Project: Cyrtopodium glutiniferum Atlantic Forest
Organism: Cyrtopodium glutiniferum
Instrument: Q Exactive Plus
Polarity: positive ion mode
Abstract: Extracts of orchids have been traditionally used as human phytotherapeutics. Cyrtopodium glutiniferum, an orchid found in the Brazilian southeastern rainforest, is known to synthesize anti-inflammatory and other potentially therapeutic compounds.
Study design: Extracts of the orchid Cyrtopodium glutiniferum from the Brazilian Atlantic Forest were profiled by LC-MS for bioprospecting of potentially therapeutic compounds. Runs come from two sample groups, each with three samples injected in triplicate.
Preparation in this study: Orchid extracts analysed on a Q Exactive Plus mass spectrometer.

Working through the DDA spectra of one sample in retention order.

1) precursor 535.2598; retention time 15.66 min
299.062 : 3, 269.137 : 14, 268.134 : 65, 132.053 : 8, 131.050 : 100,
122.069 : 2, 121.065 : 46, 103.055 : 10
Fragment formulas: 268.134 C17H18NO2+, 131.050 C9H7O+, 121.065 C8H9O+. Composition C34H35N2O4+; not identified further.

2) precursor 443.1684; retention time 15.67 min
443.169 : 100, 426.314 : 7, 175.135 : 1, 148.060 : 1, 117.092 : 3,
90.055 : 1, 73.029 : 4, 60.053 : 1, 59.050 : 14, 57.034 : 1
Ion C22H28NaO8+, likely [M+Na]+ of C22H28O8; structure open. Likely class: Stilbenes. This ion alone may not settle the call.

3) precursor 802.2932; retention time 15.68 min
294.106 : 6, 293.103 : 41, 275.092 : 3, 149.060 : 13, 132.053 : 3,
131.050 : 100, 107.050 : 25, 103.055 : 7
Main product ions: 131.050 C9H7O+, 107.050 C7H7O+. Ion C39H48NO17+, likely [M+NH4]+ of C39H44O17; structure open. Likely class: Organooxygen compounds.

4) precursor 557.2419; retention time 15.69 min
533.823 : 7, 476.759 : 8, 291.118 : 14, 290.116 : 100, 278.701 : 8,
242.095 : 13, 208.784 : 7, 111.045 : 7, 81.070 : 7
Composition C34H34N2NaO4+; not identified further. This ion alone may not settle the call.

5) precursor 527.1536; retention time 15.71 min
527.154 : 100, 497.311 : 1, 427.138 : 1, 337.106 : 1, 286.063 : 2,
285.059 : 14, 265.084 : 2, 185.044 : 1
Main product ions: 337.106 C18H18NaO5+, 285.059 C10H14NaO8+, 265.084 C15H14NaO3+. Ion C25H28NaO11+, likely [M+Na]+ of C25H28O11; structure open. Likely class: Stilbenes.

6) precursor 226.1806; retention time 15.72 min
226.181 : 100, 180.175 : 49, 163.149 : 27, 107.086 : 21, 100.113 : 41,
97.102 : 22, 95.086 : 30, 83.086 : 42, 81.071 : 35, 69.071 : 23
Main product ions: 180.175 C12H22N+, 163.149 C12H19+, 95.086 C7H11+, 83.086 C6H11+, 81.071 C6H9+, 69.071 C5H9+. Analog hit: FA 13:1;O2 | [M+H-H2O]+ | delta -0.9840 | +HN -O. Ion formula C13H24NO2+. Most simply O replaced by NH (such as acid to amide), position undetermined. Treat the relationship as a lead only.

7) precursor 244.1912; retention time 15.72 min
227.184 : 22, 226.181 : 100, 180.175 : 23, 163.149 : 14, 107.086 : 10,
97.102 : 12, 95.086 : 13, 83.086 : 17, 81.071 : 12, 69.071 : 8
Fragment formulas: 226.181 C13H24NO2+, 180.175 C12H22N+. Ion C13H26NO3+, likely [M+H]+ of C13H25NO3; structure open. Likely class: Fatty Acyls.
Chance of each structure for C13H25NO3 [M+H]+: 0.21 13-amino-13-oxotridecanoic acid, NC(=O)CCCCCCCCCCCC(=O)O (in silico) | 0.79 not listed

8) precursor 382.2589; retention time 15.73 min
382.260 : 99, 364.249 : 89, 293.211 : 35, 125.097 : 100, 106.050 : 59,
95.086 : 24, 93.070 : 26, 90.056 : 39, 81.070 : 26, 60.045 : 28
Main product ions: 364.249 C21H34NO4+, 125.097 C8H13O+, 106.050 C3H8NO3+, 93.070 C7H9+, 90.056 C3H8NO2+, 60.045 C2H6NO+. Composition C21H36NO5+; not identified further. Likely class: Carboxylic acids and derivatives.

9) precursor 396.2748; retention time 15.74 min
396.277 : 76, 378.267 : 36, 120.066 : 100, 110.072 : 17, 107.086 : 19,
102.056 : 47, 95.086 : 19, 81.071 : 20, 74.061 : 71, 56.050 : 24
Fragments: 120.066 C4H10NO3+, 102.056 C4H8NO2+, 74.061 C3H8NO+, 56.050 C3H6N+. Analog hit: FA 18:3 amide of threonine | [M+H]+ | delta +15.9949 | +O. Ion C22H38NO5+, neutral C22H37NO5. Treat the relationship as a lead only.

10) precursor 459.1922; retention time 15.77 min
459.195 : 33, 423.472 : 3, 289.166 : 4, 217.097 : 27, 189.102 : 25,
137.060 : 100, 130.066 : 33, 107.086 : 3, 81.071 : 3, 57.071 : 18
No confident match or formula.

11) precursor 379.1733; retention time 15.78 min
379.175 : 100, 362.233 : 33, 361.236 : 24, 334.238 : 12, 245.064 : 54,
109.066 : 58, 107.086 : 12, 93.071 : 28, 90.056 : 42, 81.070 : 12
Main product ions: 245.064 C8H14NaO7+, 109.066 C7H9O+, 107.086 C8H11+, 93.071 C7H9+, 81.070 C6H9+. Ion C18H28NaO7+, likely [M+Na]+ of C18H28O7; structure open.

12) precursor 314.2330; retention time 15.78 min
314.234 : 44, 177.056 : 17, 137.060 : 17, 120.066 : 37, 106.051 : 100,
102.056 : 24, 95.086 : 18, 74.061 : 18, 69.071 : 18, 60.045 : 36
Peaks explained: 120.066 C4H10NO3+, 106.051 C3H8NO3+, 102.056 C4H8NO2+, 60.045 C2H6NO+. Composition C17H32NO4+; not identified further.

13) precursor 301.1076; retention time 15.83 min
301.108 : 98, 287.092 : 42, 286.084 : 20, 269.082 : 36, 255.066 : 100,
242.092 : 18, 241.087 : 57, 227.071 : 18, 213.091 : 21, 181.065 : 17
Peaks explained: 269.082 C16H13O4+, 255.066 C15H11O4+, 241.087 C15H13O3+. Composition C17H17O5+; not identified further.

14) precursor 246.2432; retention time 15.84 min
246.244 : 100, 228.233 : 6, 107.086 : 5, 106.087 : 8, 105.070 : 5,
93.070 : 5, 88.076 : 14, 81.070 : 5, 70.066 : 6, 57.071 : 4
Fragment formulas: 228.233 C14H30NO+, 107.086 C8H11+, 93.070 C7H9+. Composition C14H32NO2+; not identified further.

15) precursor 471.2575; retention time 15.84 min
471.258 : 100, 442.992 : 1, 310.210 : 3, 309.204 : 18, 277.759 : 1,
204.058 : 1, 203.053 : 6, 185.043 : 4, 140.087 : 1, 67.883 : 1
Assigned ions: 309.204 C16H30NaO4+, 203.053 C6H12NaO6+. Ion C22H40NaO9+, likely [M+Na]+ of C22H40O9; structure open.

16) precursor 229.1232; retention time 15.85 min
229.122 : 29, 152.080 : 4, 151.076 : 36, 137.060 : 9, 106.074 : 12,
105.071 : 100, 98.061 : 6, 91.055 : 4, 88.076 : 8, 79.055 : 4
Peaks explained: 151.076 C9H11O2+, 137.060 C8H9O2+, 105.071 C8H9+. Composition C15H17O2+; not identified further. Likely class: Stilbenes.

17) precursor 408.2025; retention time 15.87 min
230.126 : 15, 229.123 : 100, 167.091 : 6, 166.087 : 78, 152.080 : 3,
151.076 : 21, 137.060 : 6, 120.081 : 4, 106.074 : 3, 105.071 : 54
Main product ions: 229.123 C15H17O2+, 166.087 C9H12NO2+, 151.076 C9H11O2+, 105.071 C8H9+. Composition C21H30NO7+; not identified further. Likely class: Stilbenes.

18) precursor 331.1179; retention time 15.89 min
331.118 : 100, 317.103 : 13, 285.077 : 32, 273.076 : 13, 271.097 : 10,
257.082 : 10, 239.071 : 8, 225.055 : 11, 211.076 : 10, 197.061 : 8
Assigned ions: 317.103 C17H17O6+, 285.077 C16H13O5+, 273.076 C15H13O5+. Composition C18H19O6+; not identified further.

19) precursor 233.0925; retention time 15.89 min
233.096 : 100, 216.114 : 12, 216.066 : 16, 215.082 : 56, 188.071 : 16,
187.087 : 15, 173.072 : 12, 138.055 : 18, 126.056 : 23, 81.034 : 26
Unassigned.

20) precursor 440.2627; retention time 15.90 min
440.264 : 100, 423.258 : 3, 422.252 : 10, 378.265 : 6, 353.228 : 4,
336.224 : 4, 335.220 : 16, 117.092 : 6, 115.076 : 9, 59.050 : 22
Peaks explained: 115.076 C6H11O2+, 59.050 C3H7O+. Ion C21H39NNaO7+, likely [M+Na]+ of C21H39NO7; structure open.

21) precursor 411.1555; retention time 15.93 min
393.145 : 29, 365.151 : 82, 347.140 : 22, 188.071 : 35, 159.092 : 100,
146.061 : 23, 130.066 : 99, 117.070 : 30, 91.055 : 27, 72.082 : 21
Main product ions: 159.092 C10H11N2+, 130.066 C9H8N+. Composition C22H23N2O6+; not identified further. Likely class: Carboxylic acids and derivatives.

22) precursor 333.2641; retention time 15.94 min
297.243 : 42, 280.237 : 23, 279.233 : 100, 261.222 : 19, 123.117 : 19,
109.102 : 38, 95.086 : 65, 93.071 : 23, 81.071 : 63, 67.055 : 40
Fragment formulas: 279.233 C18H31O2+, 95.086 C7H11+, 81.071 C6H9+. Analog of 13,14-dihydro Prostaglandin F1-alpha (CCCCCC(O)CCC1C(O)CC(O)C1CCCCCCC(=O)O); mass difference -26.0157, -C2H2. That gives C18H36O5 ([M+H]+). Likely change: C2H2 fewer. The formula is firmer than the structure.

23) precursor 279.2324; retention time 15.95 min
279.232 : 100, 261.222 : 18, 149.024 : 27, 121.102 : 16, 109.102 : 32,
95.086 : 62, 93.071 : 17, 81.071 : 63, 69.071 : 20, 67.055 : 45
Fragment formulas: 95.086 C7H11+, 81.071 C6H9+, 67.055 C5H7+. Composition C18H31O2+; not identified further. Likely class: Fatty Acyls. May be an in-source fragment.

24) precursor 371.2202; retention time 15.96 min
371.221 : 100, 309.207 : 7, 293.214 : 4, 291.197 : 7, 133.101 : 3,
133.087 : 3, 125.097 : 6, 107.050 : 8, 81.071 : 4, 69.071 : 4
Ion C18H36KO5+, likely [M+K]+ of C18H36O5; structure open. Likely class: Fatty Acyls. This ion alone may not settle the call.

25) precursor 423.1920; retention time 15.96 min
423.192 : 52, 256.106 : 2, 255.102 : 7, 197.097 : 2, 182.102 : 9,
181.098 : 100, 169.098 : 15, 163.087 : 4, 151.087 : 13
Assigned ions: 255.102 C16H15O3+, 181.098 C9H13N2O2+, 169.098 C8H13N2O2+, 163.087 C9H11N2O+, 151.087 C8H11N2O+. Ion C24H27N2O5+; neutral C24H26N2O5, RDBE 13; structure open.

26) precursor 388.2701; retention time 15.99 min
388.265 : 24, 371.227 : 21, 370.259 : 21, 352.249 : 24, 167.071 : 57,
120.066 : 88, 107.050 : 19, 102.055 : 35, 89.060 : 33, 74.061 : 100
Main product ions: 167.071 C9H11O3+, 120.066 C4H10NO3+, 107.050 C7H7O+, 102.055 C4H8NO2+, 89.060 C4H9O2+, 74.061 C3H8NO+. Ion C20H38NO6+, likely [M+H]+ of C20H37NO6; structure open.

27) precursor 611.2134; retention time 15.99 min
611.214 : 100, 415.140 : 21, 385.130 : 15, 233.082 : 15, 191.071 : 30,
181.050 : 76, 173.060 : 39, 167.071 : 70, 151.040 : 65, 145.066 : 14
Fragments: 415.140 C22H23O8+, 191.071 C11H11O3+, 181.050 C9H9O4+, 173.060 C11H9O2+, 167.071 C9H11O3+, 151.040 C8H7O3+. Composition C32H35O12+; not identified further. Likely class: Furanoid lignans.

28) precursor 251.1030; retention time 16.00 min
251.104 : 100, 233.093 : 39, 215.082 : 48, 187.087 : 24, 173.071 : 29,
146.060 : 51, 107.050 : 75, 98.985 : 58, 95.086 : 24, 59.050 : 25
Composition C12H15N2O4+; not identified further.

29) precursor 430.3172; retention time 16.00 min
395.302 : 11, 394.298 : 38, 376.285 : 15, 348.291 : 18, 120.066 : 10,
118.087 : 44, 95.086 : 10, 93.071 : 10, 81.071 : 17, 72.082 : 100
Peaks explained: 394.298 C23H40NO4+, 118.087 C5H12NO2+, 72.082 C4H10N+. Ion C23H44NO6+, likely [M+H]+ of C23H43NO6; structure open. Likely class: Carboxylic acids and derivatives.

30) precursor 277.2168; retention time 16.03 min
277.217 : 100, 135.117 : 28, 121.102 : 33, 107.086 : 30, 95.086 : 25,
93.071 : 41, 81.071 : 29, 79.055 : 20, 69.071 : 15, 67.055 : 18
Assigned ions: 121.102 C9H13+, 107.086 C8H11+, 93.071 C7H9+, 81.071 C6H9+. Composition C18H29O2+; not identified further.

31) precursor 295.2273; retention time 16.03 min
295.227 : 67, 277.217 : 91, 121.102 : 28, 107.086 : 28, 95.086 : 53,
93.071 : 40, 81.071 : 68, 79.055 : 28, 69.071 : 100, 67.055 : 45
Fragment formulas: 277.217 C18H29O2+, 95.086 C7H11+, 93.071 C7H9+, 81.071 C6H9+, 69.071 C5H9+, 67.055 C5H7+. Composition C18H31O3+; not identified further.

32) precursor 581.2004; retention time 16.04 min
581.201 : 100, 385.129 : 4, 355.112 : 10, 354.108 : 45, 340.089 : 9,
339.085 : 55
Fragment formulas: 385.129 C19H22NaO7+, 339.085 C17H16NaO6+. Ion C29H34NaO11+, likely [M+Na]+ of C29H34O11; structure open.

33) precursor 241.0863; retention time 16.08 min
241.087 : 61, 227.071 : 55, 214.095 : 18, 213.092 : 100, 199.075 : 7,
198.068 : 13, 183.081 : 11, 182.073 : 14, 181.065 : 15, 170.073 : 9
Fragments: 227.071 C14H11O3+, 213.092 C14H13O2+, 183.081 C13H11O+, 181.065 C13H9O+. Composition C15H13O3+; not identified further.

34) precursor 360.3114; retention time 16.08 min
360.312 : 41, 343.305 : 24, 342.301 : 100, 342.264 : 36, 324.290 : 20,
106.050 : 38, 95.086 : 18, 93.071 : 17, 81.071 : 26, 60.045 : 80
Peaks explained: 342.301 C20H40NO3+, 106.050 C3H8NO3+, 81.071 C6H9+, 60.045 C2H6NO+. Ion C20H42NO4+, likely [M+H]+ of C20H41NO4; structure open.

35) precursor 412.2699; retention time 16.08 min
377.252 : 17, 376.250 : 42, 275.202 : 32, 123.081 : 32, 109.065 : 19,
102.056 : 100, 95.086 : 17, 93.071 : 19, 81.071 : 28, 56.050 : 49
Fragment formulas: 376.250 C22H34NO4+, 102.056 C4H8NO2+, 56.050 C3H6N+. Composition C22H38NO6+; not identified further.

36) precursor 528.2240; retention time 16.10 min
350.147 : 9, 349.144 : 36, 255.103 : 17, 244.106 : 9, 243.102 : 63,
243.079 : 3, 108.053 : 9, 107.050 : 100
Fragments: 255.103 C16H15O3+, 243.102 C15H15O3+, 107.050 C7H7O+. Ion C28H34NO9+, likely [M+NH4]+ of C28H30O9; structure open.

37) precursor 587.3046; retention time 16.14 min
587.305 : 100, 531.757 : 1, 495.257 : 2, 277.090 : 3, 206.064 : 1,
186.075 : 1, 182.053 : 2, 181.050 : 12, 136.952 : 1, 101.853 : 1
No annotation.

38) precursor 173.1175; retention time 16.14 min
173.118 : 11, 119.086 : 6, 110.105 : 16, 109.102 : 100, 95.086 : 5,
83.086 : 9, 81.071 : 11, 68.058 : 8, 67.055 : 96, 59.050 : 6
Main product ions: 109.102 C8H13+, 81.071 C6H9+, 67.055 C5H7+. Composition C9H17O3+; not identified further.
